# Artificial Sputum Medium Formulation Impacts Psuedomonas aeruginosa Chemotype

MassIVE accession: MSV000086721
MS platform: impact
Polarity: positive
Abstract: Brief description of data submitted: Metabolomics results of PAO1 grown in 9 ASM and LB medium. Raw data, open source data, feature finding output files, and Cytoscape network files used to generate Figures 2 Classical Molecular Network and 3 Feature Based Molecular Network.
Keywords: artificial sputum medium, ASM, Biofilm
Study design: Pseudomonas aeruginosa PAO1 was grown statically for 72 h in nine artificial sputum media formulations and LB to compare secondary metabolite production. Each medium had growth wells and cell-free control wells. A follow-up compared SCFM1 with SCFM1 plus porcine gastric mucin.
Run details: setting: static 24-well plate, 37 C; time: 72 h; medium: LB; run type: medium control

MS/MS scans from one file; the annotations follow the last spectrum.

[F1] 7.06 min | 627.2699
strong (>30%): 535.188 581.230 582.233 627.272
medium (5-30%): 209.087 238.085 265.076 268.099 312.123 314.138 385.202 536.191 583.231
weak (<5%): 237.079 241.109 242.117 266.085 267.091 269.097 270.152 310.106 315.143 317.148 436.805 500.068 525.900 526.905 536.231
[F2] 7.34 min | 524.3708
strong (>30%): 184.073 [C5H15NO4P+]
medium (5-30%): 86.096 [C5H12N+] 104.106 [C5H14NO+] 185.076 341.307 506.365 524.371 [precursor]
weak (<5%): 125.000 163.018 258.112 507.367
[F3] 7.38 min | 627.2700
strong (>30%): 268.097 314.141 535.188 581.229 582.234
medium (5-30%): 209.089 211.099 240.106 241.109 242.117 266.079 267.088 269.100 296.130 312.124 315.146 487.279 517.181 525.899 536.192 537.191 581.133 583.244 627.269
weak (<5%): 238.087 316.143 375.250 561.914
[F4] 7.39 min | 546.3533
strong (>30%): 104.107 [C5H14NO+] 146.984 [C4H4O4P+] 487.280 [C23H45NaO7P+ loss of C3H9N] 488.283
medium (5-30%): 86.097 [C5H12N+] 129.106 268.100 316.206 341.306 489.293 540.238 546.356 [precursor]
weak (<5%): 72.080 106.113 120.968 133.067 154.944 175.065 184.076 197.082 216.066 232.062 260.169 279.063 290.927 307.054 403.234 412.678
[F5] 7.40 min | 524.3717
strong (>30%): 184.073 [C5H15NO4P+]
medium (5-30%): 104.107 [C5H14NO+] 125.000 [C2H6O4P+] 524.372 [precursor]
weak (<5%): 86.097 105.110 166.064 185.076 341.307 506.361
[F6] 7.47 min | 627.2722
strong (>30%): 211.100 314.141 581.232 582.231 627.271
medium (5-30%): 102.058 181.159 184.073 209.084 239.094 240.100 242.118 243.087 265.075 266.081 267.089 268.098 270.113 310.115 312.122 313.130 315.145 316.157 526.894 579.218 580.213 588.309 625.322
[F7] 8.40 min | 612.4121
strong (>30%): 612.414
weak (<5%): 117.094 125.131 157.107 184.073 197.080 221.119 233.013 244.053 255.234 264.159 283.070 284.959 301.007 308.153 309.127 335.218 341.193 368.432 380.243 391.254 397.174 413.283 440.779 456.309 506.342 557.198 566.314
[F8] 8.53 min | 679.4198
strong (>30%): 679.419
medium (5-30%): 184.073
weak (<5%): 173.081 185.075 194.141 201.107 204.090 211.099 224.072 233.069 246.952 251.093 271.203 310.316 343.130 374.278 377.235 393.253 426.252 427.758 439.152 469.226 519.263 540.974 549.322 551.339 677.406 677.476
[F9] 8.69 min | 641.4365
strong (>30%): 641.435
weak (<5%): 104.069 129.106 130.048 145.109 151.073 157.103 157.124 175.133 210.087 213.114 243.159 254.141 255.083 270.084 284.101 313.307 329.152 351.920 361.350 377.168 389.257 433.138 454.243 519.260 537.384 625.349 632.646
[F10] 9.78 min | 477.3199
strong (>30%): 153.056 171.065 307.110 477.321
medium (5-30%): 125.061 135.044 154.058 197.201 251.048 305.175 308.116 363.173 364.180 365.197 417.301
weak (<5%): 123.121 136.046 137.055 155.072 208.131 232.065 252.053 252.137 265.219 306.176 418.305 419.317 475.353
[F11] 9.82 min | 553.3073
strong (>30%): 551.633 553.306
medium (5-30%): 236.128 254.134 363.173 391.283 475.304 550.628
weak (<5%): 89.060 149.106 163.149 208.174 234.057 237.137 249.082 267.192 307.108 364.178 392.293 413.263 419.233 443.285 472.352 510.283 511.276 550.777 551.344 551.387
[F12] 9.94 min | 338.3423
strong (>30%): 69.069 [C5H9+] 83.085 [C6H11+] 97.065 [C6H9O+] 97.101 [C7H13+] 100.076 [C5H10NO+] 107.085 [C8H11+] 109.101 [C8H13+] 111.115 114.091 [C6H12NO+] 121.101 [C9H13+] 123.117 [C9H15+] 125.097 128.107 [C7H14NO+] 135.116 [C10H15+] 142.122 [C8H16NO+] 149.133 [C11H17+] 153.128 303.303 [C22H39+ loss of H2O + NH3] 338.343 [precursor]
medium (5-30%): 71.086 [C5H11+] 81.069 [C6H9+] 93.069 [C7H9+] 95.085 [C7H11+] 139.111 [C9H15O+] 163.148 [C12H19+] 167.144 304.311 321.317

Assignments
F1 (627.2699): Unknown.
F2 (524.3708): Lipid: LPC 18:0 (C26H54NO7P, [M+H]+). Branching and the place of the chain on the backbone are not determined.
F3 (627.2700): Unassigned.
F4 (546.3533): C26H54NO7P, [M+Na]+: LPC 18:0 or an isomer (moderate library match).
F5 (524.3717): LPC 18:0, C26H54NO7P, [M+H]+; lysophosphatidylcholine by its class-specific fragments.
F6 (627.2722): Not annotated.
F7 (612.4121): No annotation.
F8 (679.4198): Unknown.
F9 (641.4365): No annotation.
F10 (477.3199): Unassigned.
F11 (553.3073): Unknown.
F12 (338.3423): Tentative: FA 22:1 amide (C22H43NO, [M+H]+). Compound class: fatty acid amide.
